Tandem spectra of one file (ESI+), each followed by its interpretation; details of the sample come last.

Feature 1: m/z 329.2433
strong (>30%): 86.0963 [C5H12N+] 170.1537 [C10H20NO+] 198.1485 [C11H20NO2+]
medium (5-30%): 105.0699 [C8H9+] 130.0869 [C6H12NO2+] 132.1020 [C6H14NO2+] 199.1517 327.2039
weak (<5%): 87.1010
Identity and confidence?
C17H33N2O4+; most likely C17H32N2O4 as [M+H]+. No structure assigned. Likely class: Carboxylic acids and derivatives. Estimated probability 0.99. Elutes at 8.9 min.

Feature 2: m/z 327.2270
strong (>30%): 86.0964 [C5H12N+] 130.0860 [C6H12NO2+]
medium (5-30%): 70.0648 [C4H8N+] 105.0700 [C8H9+] 131.0893 170.1537 [C10H20NO+] 198.1487 [C11H20NO2+]
Annotation?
C17H31N2O4+; most likely C17H30N2O4 as [M+H]+. No structure assigned. Likely class: Carboxylic acids and derivatives. Estimated probability 0.99. Elutes at 8.5 min.

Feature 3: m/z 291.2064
strong (>30%): 291.2058 [precursor]
medium (5-30%): 72.0807 [C4H10N+] 94.0651 [C6H8N+] 105.0694 [C8H9+] 122.0963 [C8H12N+] 142.1218 [C8H16NO+] 150.1271 [C10H16N+] 162.1271 [C11H16N+] 170.1171 [C9H16NO2+] 173.1065 [C11H13N2+] 245.2007 [C16H25N2+ (loss of CH2O2)]
weak (<5%): 148.1112 [C10H14N+] 160.1117 [C11H14N+] 161.1085 176.1308 [C11H16N2+•] 188.0809 188.1307 [C12H16N2+•] 246.2036
What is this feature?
C17H27N2O2+; most likely C17H26N2O2 as [M+H]+. No structure assigned. Estimated probability 0.98. Elutes at 8.6 min.

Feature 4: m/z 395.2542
strong (>30%): 81.0450 [C4H5N2+] 127.0501 [C5H7N2O2+] 395.2538 [precursor]
medium (5-30%): 97.1014 [C7H13+] 105.0695 [C8H9+] 125.0965 [C8H13O+] 130.0865 [C6H12NO2+] 393.2581
weak (<5%): 79.0551 [C6H7+] 81.0696 [C6H9+] 83.0858 [C6H11+] 85.1020 [C6H13+] 107.0850 [C8H11+] 224.1647 [C13H22NO2+] 233.2000 [C15H25N2+] 246.2048 349.2476 [C20H33N2O3+ (loss of CH2O2)]
Best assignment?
Ion C21H35N2O5+; neutral C21H34N2O5, RDBE 6; structure open. Elutes at 8.5 min.

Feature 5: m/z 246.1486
strong (>30%): 105.0698 [C8H9+] 246.1484 [precursor]
medium (5-30%): 79.0541 [C6H7+] 86.0966 [C5H12N+] 91.0546 [C7H7+] 96.0812 [C6H10N+] 99.0807 [C6H11O+] 103.0543 [C8H7+] 106.0732 228.1392 [C15H18NO+ (loss of H2O)]
What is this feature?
C15H20NO2+; most likely C15H19NO2 as [M+H]+. No structure assigned. Estimated probability 0.97. Elutes at 9.0 min.

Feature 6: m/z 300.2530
strong (>30%): 105.0697 [C8H9+] 128.1429 [C8H18N+] 154.1222 [C9H16NO+] 172.1329 [C9H18NO2+] 300.2529 [precursor]
medium (5-30%): 79.0539 [C6H7+] 91.0543 [C7H7+] 93.0693 [C7H9+] 95.0852 [C7H11+] 109.1013 [C8H13+] 114.1277 [C7H16N+] 129.1466 140.1072 [C8H14NO+] 155.1250 158.1169 [C8H16NO2+] 173.1361
weak (<5%): 69.0694 [C5H9+] 137.0954 [C9H13O+]
Best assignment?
The ion is C17H34NO3+. Estimated probability 0.97. Elutes at 8.8 min.

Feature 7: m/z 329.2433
strong (>30%): 86.0963 [C5H12N+] 170.1536 [C10H20NO+] 198.1485 [C11H20NO2+]
medium (5-30%): 87.0990 105.0698 [C8H9+] 130.0862 [C6H12NO2+] 132.1015 [C6H14NO2+] 199.1512
weak (<5%): 85.0645 [C5H9O+] 144.0812 [C10H10N+]
Annotation?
C17H33N2O4+; most likely C17H32N2O4 as [M+H]+. No structure assigned. Likely class: Carboxylic acids and derivatives. Estimated probability 0.98. Elutes at 8.8 min.

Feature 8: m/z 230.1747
strong (>30%): 86.0964 [C5H12N+] 146.1173 [C7H16NO2+ (loss of C5H8O)]
medium (5-30%): 85.0651 [C5H9O+] 87.0999 147.1208 170.1537 [C10H20NO+ (loss of C2H4O2)] 230.1739 [precursor]
weak (<5%): 105.0702 198.1493
What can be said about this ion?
C12H24NO3+; most likely C12H23NO3 as [M+H]+. No structure assigned. Likely class: Carboxylic acids and derivatives. Estimated probability 0.99. Elutes at 8.6 min.
Ranked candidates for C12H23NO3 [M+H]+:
0.10 methyl 4-methyl-2-(pentanoylamino)pentanoate, CCCCC(=O)NC(CC(C)C)C(=O)OC
0.90 other

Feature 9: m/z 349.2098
strong (>30%): 349.2091 [precursor]
medium (5-30%): 86.0968 [C5H12N+] 105.0701 [C8H9+]
weak (<5%): 134.0957 [C9H12N+] 245.2000
Annotation?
C17H30N2NaO4+; most likely C17H30N2O4 as [M+Na]+. No structure assigned. Likely class: Carboxylic acids and derivatives. Another ion of the same compound would help confirm this. Estimated probability 0.92. Elutes at 8.6 min.

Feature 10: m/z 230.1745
strong (>30%): 86.0963 [C5H12N+] 146.1172 [C7H16NO2+ (loss of C5H8O)]
medium (5-30%): 85.0649 [C5H9O+] 87.0994 147.1204 170.1536 [C10H20NO+ (loss of C2H4O2)] 198.1491 [C11H20NO2+ (loss of CH4O)] 230.1750 [precursor]
What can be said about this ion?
C12H24NO3+; most likely C12H23NO3 as [M+H]+. No structure assigned. Likely class: Carboxylic acids and derivatives. Estimated probability 0.99. Elutes at 8.6 min.
Ranked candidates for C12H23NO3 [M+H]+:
0.10 methyl 4-methyl-2-(pentanoylamino)pentanoate, CCCCC(=O)NC(CC(C)C)C(=O)OC
0.90 other

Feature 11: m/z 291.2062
strong (>30%): 245.2010 [C16H25N2+ (loss of CH2O2)] 291.2060 [precursor]
medium (5-30%): 72.0807 [C4H10N+] 94.0649 [C6H8N+] 105.0697 [C8H9+] 122.0965 [C8H12N+] 142.1229 [C8H16NO+] 150.1274 [C10H16N+] 162.1268 [C11H16N+] 170.1172 [C9H16NO2+] 173.1076 [C11H13N2+] 246.2029
weak (<5%): 148.1113 [C10H14N+] 161.1068 [C10H13N2+] 175.1230 [C11H15N2+] 176.1303 [C11H16N2+•] 177.1377 [C11H17N2+] 188.1301 [C12H16N2+•]
What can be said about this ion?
C17H27N2O2+; most likely C17H26N2O2 as [M+H]+. No structure assigned. Estimated probability 0.98. Elutes at 8.6 min.

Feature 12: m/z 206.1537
strong (>30%): 105.0700 [C8H9+] 122.0965 [C8H12N+ (loss of C5H8O)] 206.1540 [precursor]
medium (5-30%): 77.0391 [C6H5+] 79.0541 [C6H7+] 103.0539 [C8H7+] 106.0735
What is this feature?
C13H20NO+; most likely C13H19NO as [M+H]+. No structure assigned. Likely class: Fatty Acyls. Estimated probability 0.97. Elutes at 8.5 min.
Ranked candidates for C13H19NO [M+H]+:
0.19 N-(2-phenylethyl)pentanamide, CCCCC(=O)NCCc1ccccc1
0.19 3-methyl-n-(2-phenylethyl)butanamide, CC(C)CC(=O)NCCc1ccccc1
0.03 2-Methylbutyric acid 2-phenylethylamide, CCC(C)C(=O)NCCc1ccccc1
0.59 other

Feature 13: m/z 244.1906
strong (>30%): 105.0700 [C8H9+] 226.1793 [C13H24NO2+ (loss of H2O)]
medium (5-30%): 79.0539 [C6H7+] 81.0698 [C6H9+] 83.0856 [C6H11+] 93.0696 [C7H9+] 95.0851 [C7H11+] 107.0863 [C8H11+] 144.0802 163.1476 [C12H19+ (loss of CH7NO3)] 180.1748 [C12H22N+ (loss of CH2O2 + H2O)] 198.1842 [C12H24NO+ (loss of CH2O2)] 208.1694 [C13H22NO+ (loss of 2 H2O)] 227.1838 228.1374
weak (<5%): 97.1016 [C7H13+] 103.0543 [C8H7+] 121.1006 [C9H13+]
Annotation?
C13H26NO3+; most likely C13H25NO3 as [M+H]+. No structure assigned. Estimated probability 0.93. Elutes at 8.7 min.

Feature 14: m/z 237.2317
strong (>30%): 152.1301 237.2324 [precursor]
medium (5-30%): 151.1230 [C9H15N2+ (loss of C6H14)] 194.1776
weak (<5%): 105.0694 [C8H9+] 109.0758 [C6H9N2+] 181.1688
Best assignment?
C15H29N2+; most likely C15H28N2 as [M+H]+. No structure assigned. Estimated probability 0.91. Elutes at 8.9 min.
Ranked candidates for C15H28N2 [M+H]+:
0.16 CC(C)Cc1nc(CC(C)C)c(CC(C)C)[nH]1 (in silico)
0.84 other

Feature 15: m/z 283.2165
strong (>30%): 105.0696 [C8H9+] 283.2164 [precursor]
medium (5-30%): 136.0991 179.1537 [C11H19N2+] 192.1616
weak (<5%): 79.0543 [C6H7+] 103.0536 [C8H7+] 106.0731 144.0810 149.1060 150.1138 264.1596
Best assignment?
The ion is C19H27N2+. Estimated probability 0.99. Elutes at 9.0 min.

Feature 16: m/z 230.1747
strong (>30%): 86.0963 [C5H12N+] 146.1171 [C7H16NO2+ (loss of C5H8O)]
medium (5-30%): 85.0648 [C5H9O+] 147.1204 170.1535 [C10H20NO+ (loss of C2H4O2)] 198.1480 [C11H20NO2+ (loss of CH4O)] 230.1750 [precursor]
weak (<5%): 87.0998
Which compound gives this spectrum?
C12H24NO3+; most likely C12H23NO3 as [M+H]+. No structure assigned. Likely class: Carboxylic acids and derivatives. Estimated probability 0.99. Elutes at 8.6 min.
Ranked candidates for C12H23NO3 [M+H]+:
0.10 methyl 4-methyl-2-(pentanoylamino)pentanoate, CCCCC(=O)NC(CC(C)C)C(=O)OC
0.90 other

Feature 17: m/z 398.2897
strong (>30%): 398.2898 [precursor]
medium (5-30%): 81.0453 83.0853 [C6H11+] 84.0810 [C5H10N+] 86.0957 [C5H12N+] 88.0395 [C3H6NO2+] 95.0860 [C7H11+] 96.0812 [C6H10N+] 97.1011 [C7H13+] 105.0705 [C8H9+] 125.0972 127.0509 130.0860 [C6H12NO2+] 166.1591 [C11H20N+] 212.1654 [C12H22NO2+] 284.1855 [C15H26NO4+] 352.2853 [C21H38NO3+ (loss of CH2O2)] 396.2566
Identity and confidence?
Tentative composition C22H40NO5+. Estimated probability 0.59. Elutes at 8.7 min.

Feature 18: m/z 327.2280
strong (>30%): 86.0964 [C5H12N+] 130.0859 [C6H12NO2+]
medium (5-30%): 70.0652 [C4H8N+] 170.1532 [C10H20NO+] 198.1487 [C11H20NO2+]
weak (<5%): 105.0692 [C8H9+] 131.0900
Best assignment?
The ion is C17H31N2O4+. Likely class: Carboxylic acids and derivatives. Estimated probability 1.00. Elutes at 8.5 min.

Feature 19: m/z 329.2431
strong (>30%): 86.0962 [C5H12N+] 170.1533 [C10H20NO+] 198.1483 [C11H20NO2+]
medium (5-30%): 105.0699 [C8H9+] 130.0856 [C6H12NO2+] 132.1019 [C6H14NO2+] 199.1523
weak (<5%): 70.0650 87.1000 144.0807 [C10H10N+] 171.1568
Annotation?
C17H33N2O4+; most likely C17H32N2O4 as [M+H]+. No structure assigned. Likely class: Carboxylic acids and derivatives. Estimated probability 0.98. Elutes at 8.8 min.

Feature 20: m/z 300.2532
strong (>30%): 105.0698 [C8H9+] 128.1432 [C8H18N+] 154.1223 [C9H16NO+] 172.1329 [C9H18NO2+] 300.2534 [precursor]
medium (5-30%): 69.0694 [C5H9+] 93.0698 [C7H9+] 95.0853 [C7H11+] 103.0540 [C8H7+] 109.1007 [C8H13+] 114.1273 [C7H16N+] 129.1463 137.0958 [C9H13O+] 140.1074 [C8H14NO+] 155.1260 158.1166 [C8H16NO2+] 173.1361 195.0906
Which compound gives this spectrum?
The ion is C17H34NO3+. Estimated probability 0.97. Elutes at 8.8 min.

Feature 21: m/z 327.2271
strong (>30%): 86.0963 [C5H12N+] 130.0859 [C6H12NO2+]
medium (5-30%): 70.0651 [C4H8N+] 105.0695 [C8H9+] 131.0893 170.1538 [C10H20NO+] 198.1482 [C11H20NO2+]
Annotation?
C17H31N2O4+; most likely C17H30N2O4 as [M+H]+. No structure assigned. Likely class: Carboxylic acids and derivatives. Estimated probability 0.99. Elutes at 8.5 min.

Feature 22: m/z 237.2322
strong (>30%): 237.2321 [precursor]
medium (5-30%): 109.0764 [C6H9N2+] 151.1221 [C9H15N2+ (loss of C6H14)] 152.1308 193.1695 [C12H21N2+ (loss of C3H8)] 194.1769
weak (<5%): 179.1541 [C11H19N2+ (loss of C4H10)]
Annotation?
C15H29N2+; most likely C15H28N2 as [M+H]+. No structure assigned. Estimated probability 0.91. Elutes at 8.9 min.
Ranked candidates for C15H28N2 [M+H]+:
0.16 CC(C)Cc1nc(CC(C)C)c(CC(C)C)[nH]1 (in silico)
0.84 other

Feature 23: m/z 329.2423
strong (>30%): 86.0964 [C5H12N+] 130.0860 [C6H12NO2+] 170.1535 [C10H20NO+] 198.1484 [C11H20NO2+]
medium (5-30%): 70.0650 [C4H8N+] 105.0697 [C8H9+] 132.1016 [C6H14NO2+] 144.0794 199.1512
weak (<5%): 87.0999
Annotation?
C17H33N2O4+; most likely C17H32N2O4 as [M+H]+. No structure assigned. Likely class: Carboxylic acids and derivatives. Estimated probability 0.97. Elutes at 8.8 min.

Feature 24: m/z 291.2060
strong (>30%): 105.0698 [C8H9+] 245.2011 [C16H25N2+ (loss of CH2O2)] 291.2063 [precursor]
medium (5-30%): 72.0806 [C4H10N+] 94.0651 [C6H8N+] 122.0962 [C8H12N+] 142.1228 [C8H16NO+] 148.1109 150.1276 [C10H16N+] 161.1081 [C10H13N2+] 162.1276 [C11H16N+] 170.1169 [C9H16NO2+] 173.1071 [C11H13N2+] 188.1301 [C12H16N2+•] 246.2040
weak (<5%): 177.1378 [C11H17N2+] 188.0824 [C12H12O2+•] 189.1381 [C12H17N2+]
Annotation?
C17H27N2O2+; most likely C17H26N2O2 as [M+H]+. No structure assigned. Estimated probability 0.98. Elutes at 8.7 min.

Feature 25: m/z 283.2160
strong (>30%): 105.0698 [C8H9+] 283.2163 [precursor]
medium (5-30%): 136.0993 [C8H12N2+•] 149.1069 [C9H13N2+] 179.1534 [C11H19N2+] 192.1623
weak (<5%): 79.0542 [C6H7+] 103.0549 [C8H7+] 106.0731 130.0847 144.0798 150.1151
Annotation?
The ion is C19H27N2+. Estimated probability 0.99. Elutes at 8.9 min.

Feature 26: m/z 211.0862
strong (>30%): 169.0758 [C11H9N2+ (loss of C2H2O)] 193.0754 [C13H9N2+ (loss of H2O)] 211.0865 [precursor]
medium (5-30%): 167.0604 [C11H7N2+ (loss of C2H4O)] 170.0785
weak (<5%): 115.0533 140.0500 142.0653 168.0674 185.0709 [C11H9N2O+ (loss of C2H2)] 192.0681 194.0786
Which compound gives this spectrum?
Putatively 1-acetyl beta carboline (C13H10N2O, [M+H]+): CC(=O)c1nccc2c1[nH]c1ccccc12. Belongs to Alkaloids and derivatives / Harmala alkaloids. Elutes at 8.7 min.

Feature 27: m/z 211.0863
strong (>30%): 169.0757 [C11H9N2+ (loss of C2H2O)] 193.0758 [C13H9N2+ (loss of H2O)] 211.0860 [precursor]
medium (5-30%): 167.0600 [C11H7N2+ (loss of C2H4O)] 170.0792 194.0785
weak (<5%): 115.0540 140.0496 166.0647 [C12H8N+ (loss of CH3NO)] 168.0663 185.0716 [C11H9N2O+ (loss of C2H2)] 192.0681
Identity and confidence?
Level 2: 1-acetyl beta carboline | C13H10N2O | [M+H]+ | CC(=O)c1nccc2c1[nH]c1ccccc12. Compound class: Alkaloids and derivatives / Harmala alkaloids. Elutes at 8.7 min.

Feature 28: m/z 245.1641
strong (>30%): 105.0698 [C8H9+] 245.1643 [precursor]
medium (5-30%): 79.0541 [C6H7+] 86.0962 [C5H12N+] 91.0547 [C7H7+] 106.0728 119.0491 [C8H7O+] 228.1363
weak (<5%): 96.0803 [C6H10N+]
Which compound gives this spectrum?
The ion is C15H21N2O+. Estimated probability 0.99. Elutes at 8.9 min.
Ranked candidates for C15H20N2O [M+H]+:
0.13 Tricladin A, CCC1(C)N=C(C)C(=O)N1CCc1ccccc1
0.87 other

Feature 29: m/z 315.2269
strong (>30%): 86.0965 [C5H12N+] 170.1540 [C10H20NO+] 198.1483 [C11H20NO2+] 313.1911
medium (5-30%): 72.0808 [C4H10N+] 87.1000 100.1128 [C6H14N+] 105.0698 [C8H9+] 156.1379 [C9H18NO+] 184.1317 199.1525
weak (<5%): 85.0651 [C5H9O+] 118.0862 [C5H12NO2+]
Annotation?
C16H31N2O4+; most likely C16H30N2O4 as [M+H]+. No structure assigned. Estimated probability 0.99. Elutes at 8.5 min.

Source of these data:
Source: Pseudoalteromonas
MS platform: impact II
This injection: extract: dried (lyophilized) material; material: bacterial culture from coral isolate
MassIVE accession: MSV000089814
